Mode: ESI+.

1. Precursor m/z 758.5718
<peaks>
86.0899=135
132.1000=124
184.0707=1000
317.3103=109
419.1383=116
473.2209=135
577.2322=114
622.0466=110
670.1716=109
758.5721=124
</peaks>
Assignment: PC 34:2, C42H80NO8P, [M+H]+; phosphatidylcholine by its class-specific fragments. Retention time: 5.8 min.

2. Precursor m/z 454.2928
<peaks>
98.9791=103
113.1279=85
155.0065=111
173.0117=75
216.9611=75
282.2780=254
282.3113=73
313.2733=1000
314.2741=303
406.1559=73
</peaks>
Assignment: [M+H]+ of LPE 16:0, C21H44NO7P (rule-based lipid annotation). Retention time: 6.7 min.
Fragment ions: 313.2733 C19H37O3+ (C2H8NO4P lost); 282.2780 C18H36NO+ (C3H9O6P lost)

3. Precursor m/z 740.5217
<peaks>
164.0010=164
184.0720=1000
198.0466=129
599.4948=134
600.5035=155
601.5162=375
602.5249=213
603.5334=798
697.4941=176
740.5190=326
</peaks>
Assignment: The ion is C41H75NO8P+. Likely class: Glycerophospholipids. Retention time: 8.4 min.
Fragment ions: 740.5190 C41H75NO8P+ (precursor); 603.5334 C39H71O4+ (C2H4NO4P lost); 601.5162 C39H69O4+ (C2H6NO4P lost)

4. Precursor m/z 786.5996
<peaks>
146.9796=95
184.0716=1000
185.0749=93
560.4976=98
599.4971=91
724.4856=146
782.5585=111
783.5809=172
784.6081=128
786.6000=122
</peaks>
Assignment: The ion is C44H85NO8P+. Likely class: Glycerophospholipids. Retention time: 12.7 min.

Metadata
Source given for the study: Homo sapiens
Mass spectrometer: maXis
Preparation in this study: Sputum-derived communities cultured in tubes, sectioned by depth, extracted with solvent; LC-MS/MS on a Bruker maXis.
Material: sputum culture section
Treatment: untreated
Study: 3D WinCF Tubes
